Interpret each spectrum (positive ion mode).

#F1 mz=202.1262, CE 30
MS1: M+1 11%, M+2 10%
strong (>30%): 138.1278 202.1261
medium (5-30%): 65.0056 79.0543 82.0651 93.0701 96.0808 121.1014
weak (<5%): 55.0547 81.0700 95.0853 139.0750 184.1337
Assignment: Level 2: 9-methanesulfinylnonanenitrile | C10H19NOS | [M+H]+ | C(CCCCC#N)CCCS(C)=O. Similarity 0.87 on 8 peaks. Retention 13 s.
Annotated peaks: 79.0543 C6H7+; 81.0700 C6H9+; 82.0651 C5H8N+ (*CCCCC#N); 93.0701 C7H9+; 95.0853 C7H11+; 96.0808 C6H10N+ (*CCCCCC#N); 121.1014 C9H13+ loss of CH7NOS; 138.1278 C9H16N+ (*CCCCCCCCC#N); 202.1261 precursor

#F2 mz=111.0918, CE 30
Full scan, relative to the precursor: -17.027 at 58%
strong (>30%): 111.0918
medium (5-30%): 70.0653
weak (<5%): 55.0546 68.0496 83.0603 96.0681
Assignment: The ion is C6H11N2+. Retention 13 s.
Annotated peaks: 55.0546 C4H7+ loss of C2H4N2; 68.0496 C4H6N+ loss of C2H5N; 70.0653 C4H8N+ loss of C2H3N; 83.0603 C4H7N2+ loss of C2H4; 111.0918 precursor

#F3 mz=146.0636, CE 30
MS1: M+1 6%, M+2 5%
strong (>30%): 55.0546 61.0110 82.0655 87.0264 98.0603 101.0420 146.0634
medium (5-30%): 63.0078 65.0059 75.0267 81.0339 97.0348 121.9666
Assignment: The ion is C6H12NOS+. Retention 11 s.
Annotated peaks: 55.0546 C4H7+ loss of C2H5NOS; 61.0110 C2H5S+ loss of C4H7NO; 65.0059 CH5OS+ loss of C5H7N; 75.0267 C3H7S+ loss of C3H5NO; 81.0339 C5H5O+ loss of CH7NS; 82.0655 C5H8N+ loss of CH4OS; 87.0264 C4H7S+ loss of C2H5NO; 98.0603 C5H8NO+ loss of CH4S; 101.0420 C5H9S+ loss of CH3NO; 146.0634 precursor

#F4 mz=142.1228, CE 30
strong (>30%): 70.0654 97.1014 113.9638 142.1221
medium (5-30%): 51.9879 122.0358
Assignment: The ion is C8H16NO+. Retention 10 s.
Annotated peaks: 70.0654 C4H8N+ loss of C4H8O; 97.1014 C7H13+ loss of CH3NO; 142.1221 precursor

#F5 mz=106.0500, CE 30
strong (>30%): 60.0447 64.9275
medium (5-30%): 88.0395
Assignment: Ion C3H8NO3+, likely [M+H]+ of C3H7NO3; structure open. Retention 12 s.
Annotated peaks: 60.0447 C2H6NO+ loss of CH2O2; 88.0395 C3H6NO2+ loss of H2O
Chance of each structure for C3H7NO3 [M+H]+: 0.41 SERINE, NC(CO)C(=O)O; 0.59 not listed

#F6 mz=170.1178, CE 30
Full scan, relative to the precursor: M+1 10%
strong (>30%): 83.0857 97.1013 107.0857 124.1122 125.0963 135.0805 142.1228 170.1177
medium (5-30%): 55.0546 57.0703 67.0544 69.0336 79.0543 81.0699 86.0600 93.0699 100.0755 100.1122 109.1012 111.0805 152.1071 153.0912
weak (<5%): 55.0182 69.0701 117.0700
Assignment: The ion is C9H16NO2+. Retention 11 s.
Annotated peaks: 55.0182 C3H3O+; 55.0546 C4H7+; 57.0703 C4H9+; 67.0544 C5H7+; 69.0336 C4H5O+; 69.0701 C5H9+; 79.0543 C6H7+ loss of C3H9NO2; 81.0699 C6H9+ loss of C3H7NO2; 83.0857 C6H11+ loss of C3H5NO2; 86.0600 C4H8NO+ loss of C5H8O; 93.0699 C7H9+ loss of C2H7NO2; 97.1013 C7H13+ loss of C2H3NO2; 100.0755 C5H10NO+ loss of C4H6O; 100.1122 C6H14N+ loss of C3H2O2; 107.0857 C8H11+ loss of CH5NO2; 109.1012 C8H13+ loss of CH3NO2; 111.0805 C7H11O+ loss of C2H5NO; 117.0700 C9H9+ loss of 2 H2O + NH3; 124.1122 C8H14N+ loss of CH2O2; 125.0963 C8H13O+ loss of CH3NO; 135.0805 C9H11O+ loss of H2O + NH3; 142.1228 C8H16NO+ loss of CO; 152.1071 C9H14NO+ loss of H2O; 153.0912 C9H13O2+ loss of NH3; 170.1177 precursor

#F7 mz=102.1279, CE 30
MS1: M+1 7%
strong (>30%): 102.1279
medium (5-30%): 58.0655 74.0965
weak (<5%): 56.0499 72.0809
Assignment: Ion C6H16N+, likely [M+H]+ of C6H15N; structure open. Class: Organonitrogen compounds. Retention 10 s.
Annotated peaks: 58.0655 C3H8N+ loss of C3H8; 72.0809 C4H10N+ loss of C2H6; 74.0965 C4H12N+ loss of C2H4; 102.1279 precursor
Chance of each structure for C6H15N [M+H]+: 0.45 Triethylamine, CCN(CC)CC; 0.55 not listed

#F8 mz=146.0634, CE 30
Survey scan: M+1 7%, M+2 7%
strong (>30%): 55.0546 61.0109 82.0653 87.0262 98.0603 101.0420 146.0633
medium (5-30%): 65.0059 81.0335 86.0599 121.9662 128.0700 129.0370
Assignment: The ion is C6H12NOS+. Class: Sulfoxides. Retention 14 s.
Annotated peaks: 55.0546 C4H7+ loss of C2H5NOS; 61.0109 C2H5S+ loss of C4H7NO; 65.0059 CH5OS+ loss of C5H7N; 81.0335 C5H5O+ loss of CH7NS; 82.0653 C5H8N+ loss of CH4OS; 86.0599 C4H8NO+ loss of C2H4S; 87.0262 C4H7S+ loss of C2H5NO; 98.0603 C5H8NO+ loss of CH4S; 101.0420 C5H9S+ loss of CH3NO; 129.0370 C6H9OS+ loss of NH3; 146.0633 precursor

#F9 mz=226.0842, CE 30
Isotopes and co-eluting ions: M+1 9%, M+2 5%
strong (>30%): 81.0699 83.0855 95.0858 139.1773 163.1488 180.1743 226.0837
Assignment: Ion C9H17KNO3+, likely [M+K]+ of C9H17NO3; structure open. Another ion of the same compound would help confirm this. Retention 12 s.
Annotated peaks: 81.0699 C6H9+; 83.0855 C6H11+; 95.0858 C7H11+; 226.0837 precursor

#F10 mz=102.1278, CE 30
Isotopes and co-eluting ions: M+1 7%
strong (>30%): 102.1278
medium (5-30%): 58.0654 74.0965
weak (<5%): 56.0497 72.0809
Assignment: Ion C6H16N+, likely [M+H]+ of C6H15N; structure open. Class: Organonitrogen compounds. Retention 14 s.
Annotated peaks: 58.0654 C3H8N+ loss of C3H8; 72.0809 C4H10N+ loss of C2H6; 74.0965 C4H12N+ loss of C2H4; 102.1278 precursor
Chance of each structure for C6H15N [M+H]+: 0.45 Triethylamine, CCN(CC)CC; 0.55 not listed

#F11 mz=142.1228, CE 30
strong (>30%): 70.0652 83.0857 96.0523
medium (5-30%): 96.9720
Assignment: The ion is C8H16NO+. Retention 13 s.
Annotated peaks: 70.0652 C4H8N+ loss of C4H8O; 83.0857 C6H11+ loss of C2H5NO

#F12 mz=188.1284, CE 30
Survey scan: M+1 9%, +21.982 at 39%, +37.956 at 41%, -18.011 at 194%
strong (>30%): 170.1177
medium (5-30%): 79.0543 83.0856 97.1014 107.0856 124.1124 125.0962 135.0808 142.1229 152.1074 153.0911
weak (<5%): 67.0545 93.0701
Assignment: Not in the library, but it fragments like Azelaic acid (O=C(O)CCCCCCCC(=O)O) offset by -0.9840 = +HN -O. That gives C9H17NO3 ([M+H]+). Probably O replaced by NH (such as acid to amide); the site is not known. The scaffold is a hypothesis. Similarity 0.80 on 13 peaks. Retention 11 s.
Annotated peaks: 67.0545 C5H7+; 79.0543 C6H7+; 83.0856 C6H11+; 93.0701 C7H9+ loss of C2H9NO3; 97.1014 C7H13+ loss of C2H5NO3; 107.0856 C8H11+ loss of CH7NO3; 124.1124 C8H14N+ loss of CH2O2 + H2O; 125.0962 C8H13O+ loss of CH5NO2; 135.0808 C9H11O+ loss of 2 H2O + NH3; 142.1229 C8H16NO+ loss of CH2O2; 152.1074 C9H14NO+ loss of 2 H2O; 153.0911 C9H13O2+ loss of H2O + NH3; 170.1177 C9H16NO2+ loss of H2O

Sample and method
Species: Arabidopsis thaliana
Acquired on: Thermo Q Exactive HF hybrid Orbitrap
Sample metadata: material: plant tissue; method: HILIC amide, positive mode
Study: Arabidopsis Nit1 knockout metabolomics
Accession: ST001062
